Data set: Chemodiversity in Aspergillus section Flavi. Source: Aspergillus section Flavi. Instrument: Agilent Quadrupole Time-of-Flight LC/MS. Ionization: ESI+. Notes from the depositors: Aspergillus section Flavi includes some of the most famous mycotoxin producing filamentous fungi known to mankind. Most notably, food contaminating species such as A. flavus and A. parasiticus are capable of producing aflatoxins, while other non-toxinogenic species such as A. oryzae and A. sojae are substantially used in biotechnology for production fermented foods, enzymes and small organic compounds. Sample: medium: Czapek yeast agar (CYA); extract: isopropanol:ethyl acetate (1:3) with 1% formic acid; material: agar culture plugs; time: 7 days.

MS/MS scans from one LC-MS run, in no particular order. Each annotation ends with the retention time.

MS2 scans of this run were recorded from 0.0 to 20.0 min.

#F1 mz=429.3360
{"mass_to_charge": [57.0695, 69.0695, 81.0695, 83.0845, 93.0696, 105.0690, 107.0851, 109.0999, 119.0846, 131.0847, 133.0995, 135.0800, 147.1177, 159.1167], "intensity": [112, 1000, 161, 161, 156, 131, 119, 83, 180, 89, 88, 99, 92, 127], "ion": ["C4H9+", "C5H9+", "C6H9+", "C6H11+", "C7H9+", "C8H9+", "C8H11+", "", "C9H11+", "C10H11+", "", "C9H11O+", "", "C12H15+"]}
#F2 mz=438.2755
{"mass_to_charge": [69.0696, 72.0807, 113.0346, 146.0599, 156.0892, 158.0600, 159.0677, 160.0758, 172.0758, 186.1276, 196.1119, 198.0551, 214.1227, 296.1393], "intensity": [191, 87, 466, 176, 495, 295, 75, 370, 268, 285, 80, 206, 1000, 139], "ion": ["C5H9+", "C4H10N+", "C4H5N2O2+", "C9H8NO+", "", "C10H8NO+", "", "C10H10NO+", "C11H10NO+", "C13H16N+", "C14H14N+", "C12H8NO2+", "C14H16NO+", "C17H18N3O2+"]}
#F3 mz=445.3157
{"mass_to_charge": [55.0543, 69.0333, 81.0694, 83.0488, 85.0279, 95.0854, 99.0437, 109.1003, 111.0440, 129.0545, 147.0656, 165.0757, 263.2374, 409.2946], "intensity": [111, 987, 128, 251, 147, 111, 243, 156, 286, 1000, 339, 253, 115, 213], "ion": ["C4H7+", "C4H5O+", "C6H9+", "C5H7O+", "C4H5O2+", "C7H11+", "C5H7O2+", "C8H13+", "C6H7O2+", "C6H9O3+", "C6H11O4+", "C6H13O5+", "C18H31O+", "C24H41O5+ (loss of 2 H2O)"]}
#F4 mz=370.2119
{"mass_to_charge": [113.0346, 156.0890, 160.0761, 170.0987, 198.0529, 202.1211, 214.1229, 215.1267, 284.1392, 296.1400, 314.1501, 329.1068, 352.2006, 370.2112], "intensity": [41, 69, 138, 57, 40, 42, 246, 219, 163, 127, 646, 37, 870, 1000], "ion": ["C4H5N2O2+", "", "C10H10NO+", "", "", "", "C14H16NO+", "", "C16H18N3O2+ (loss of C5H10O)", "", "C17H20N3O3+ (loss of C4H8)", "", "C21H26N3O2+ (loss of H2O)", "precursor"]}
#F5 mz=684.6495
{"mass_to_charge": [60.0442, 64.9768, 71.0843, 79.0539, 81.0694, 90.0545, 95.0864, 252.2684, 264.2676, 265.2508, 282.2798, 300.2869, 648.6244, 666.6320], "intensity": [1000, 67, 122, 70, 70, 157, 125, 127, 240, 124, 732, 391, 181, 103], "ion": ["C2H6NO+", "", "", "C6H7+", "C6H9+", "C3H8NO2+", "", "C17H34N+", "C18H34N+", "C18H33O+", "C18H36NO+", "", "C42H82NO3+ (loss of 2 H2O)", ""]}
#F6 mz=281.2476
{"mass_to_charge": [43.0538, 55.0542, 57.0696, 67.0537, 69.0696, 81.0689, 83.0853, 93.0704, 95.0847, 97.1010, 105.0691, 109.1013, 119.0851, 133.0996], "intensity": [187, 1000, 385, 312, 749, 282, 536, 350, 387, 566, 186, 257, 277, 184], "ion": ["C3H7+", "C4H7+", "C4H9+", "C5H7+", "C5H9+", "C6H9+", "C6H11+", "C7H9+", "C7H11+", "C7H13+", "C8H9+", "C8H13+", "C9H11+", ""]}
#F7 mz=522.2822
{"mass_to_charge": [55.0543, 57.0333, 67.0546, 69.0699, 79.0543, 81.0701, 83.0854, 95.0855, 97.1016, 109.1009, 119.0845, 123.1160, 133.1011, 337.2739], "intensity": [307, 494, 756, 634, 177, 831, 392, 1000, 168, 154, 182, 213, 112, 308], "ion": ["C4H7+", "C3H5O+", "C5H7+", "C5H9+", "C6H7+", "C6H9+", "C6H11+", "C7H11+", "C7H13+", "C8H13+", "C9H11+", "C9H15+", "C10H13+", "C21H37O3+"]}
#F8 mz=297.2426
{"mass_to_charge": [55.0545, 57.0334, 57.0693, 71.0857, 79.0535, 81.0702, 84.9586, 95.0847, 97.1000, 109.0996, 121.1017, 169.1592, 172.9749, 183.1372], "intensity": [168, 208, 363, 123, 140, 310, 115, 493, 89, 239, 151, 201, 124, 1000], "ion": ["C4H7+", "C3H5O+", "C4H9+", "C5H11+", "C6H7+", "C6H9+", "", "C7H11+", "", "", "C9H13+", "C11H21O+", "", "C11H19O2+"]}
#F9 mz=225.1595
{"mass_to_charge": [56.9656, 57.0562, 57.0698, 82.0651, 94.0498, 97.9403, 109.0762, 110.0957, 125.0697, 135.0905, 137.0708, 137.1077, 149.0707, 151.0852], "intensity": [312, 292, 345, 536, 338, 238, 487, 290, 269, 282, 1000, 350, 312, 285], "ion": ["", "", "C4H9+", "C5H8N+", "", "", "C6H9N2+", "C7H12N+", "", "C8H11N2+ (loss of C4H10O2)", "C7H9N2O+ (loss of C5H12O)", "C8H13N2+ (loss of C4H8O2)", "", ""]}
#F10 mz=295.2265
{"mass_to_charge": [43.0541, 71.0838, 79.0537, 91.0537, 93.0694, 95.0489, 107.0859, 109.1019, 133.0998, 151.1116, 161.1315, 163.1488, 178.1670, 231.2117], "intensity": [605, 369, 341, 476, 533, 576, 859, 420, 589, 1000, 366, 351, 359, 353], "ion": ["C3H7+", "", "C6H7+", "C7H7+", "C7H9+", "C6H7O+", "C8H11+", "C8H13+", "", "C10H15O+", "C12H17+", "C12H19+", "", ""]}
#F11 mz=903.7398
{"mass_to_charge": [67.0535, 95.0848, 109.1008, 123.1166, 135.1142, 177.1666, 263.2400, 491.3685, 599.5018, 601.5200, 619.4688, 621.4862, 623.4989, 903.7422], "intensity": [20, 76, 26, 24, 20, 34, 39, 18, 71, 122, 21, 66, 125, 1000], "ion": ["C5H7+", "C7H11+", "C8H13+", "C9H15+", "", "", "", "", "", "C39H69O4+", "C39H64NaO4+", "", "C39H68NaO4+", "precursor"]}
#F12 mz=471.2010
{"mass_to_charge": [95.0853, 105.0332, 129.0699, 143.0852, 157.1000, 173.0593, 183.1158, 185.1318, 187.0749, 201.0903, 201.1266, 217.1216, 229.1220, 247.1323], "intensity": [206, 209, 70, 125, 61, 141, 91, 299, 196, 154, 77, 63, 1000, 275], "ion": ["C7H11+", "C7H5O+", "C10H9+", "C11H11+", "C12H13+", "C11H9O2+", "C14H15+", "C14H17+", "C12H11O2+", "C13H13O2+", "C14H17O+", "C14H17O2+", "C15H17O2+", "C15H19O3+"]}

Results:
F1 (429.3360): Formula C28H44O3, ion [M+H]+. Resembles Ergosterol peroxide (CC(C)C(C)C=CC(C)C1CCC2C1(C)CCC1C23C=CC2(CC(O)CCC12C)OO3) but not peak for peak; possibly an isomer. Class: Lipids and lipid-like molecules > Steroids and steroid derivatives. Observed at 13.3 min.
F2 (438.2755): Likely formula C26H35N3O3 ([M+H]+, ion C26H36N3O3+). (p = 0.97). Observed at 11.0 min.
F3 (445.3157): Ion formula C24H45O7+; adduct and structure open. (p = 0.91). Observed at 11.3 min.
F4 (370.2119): Best ion formula, uncertain: C21H28N3O3+. Observed at 10.9 min.
F5 (684.6495): Likely formula C42H85NO5 ([M+H]+, ion C42H86NO5+). Observed at 16.4 min.
F6 (281.2476): Ion formula C18H33O2+; adduct and structure open. Class: Fatty Acyls. (p = 1.00). Observed at 12.9 min.
F7 (522.2822): Ion formula C24H45NO9P+; adduct and structure open. Class: Glycerophospholipids. Observed at 10.1 min.
F8 (297.2426): Ion formula C18H33O3+; adduct and structure open. (p = 1.00). Observed at 11.6 min.
F9 (225.1595): Ion formula C12H21N2O2+; adduct and structure open. Observed at 11.3 min.
Candidates for C12H20N2O2 [M+H]+, with the chance of each: Deoxyneo-beta-hydroxyaspergillic acid, CC(C)Cc1ncc(CC(C)(C)O)[nH]c1=O, p=0.08; Ochramide A, CC(C)Cc1cnc(C(O)C(C)C)c(=O)[nH]1, p=0.04; none of these, p=0.88
F10 (295.2265): Ion formula C18H31O3+; adduct and structure open. Observed at 11.2 min.
F11 (903.7398): Likely formula C57H100O6 ([M+Na]+, ion C57H100NaO6+). Class: Glycerolipids. Observed at 18.0 min.
F12 (471.2010): Likely formula C26H30O8 ([M+H]+, ion C26H31O8+). (p = 0.96). Observed at 10.2 min.
Candidates for C26H30O8 [M+H]+, with the chance of each: Astellolide A, CC(=O)OCC1(C)CCCC2(COC(C)=O)C3=C(CC(OC(=O)c4ccccc4)C12)C(=O)OC3, p=0.13; none of these, p=0.87
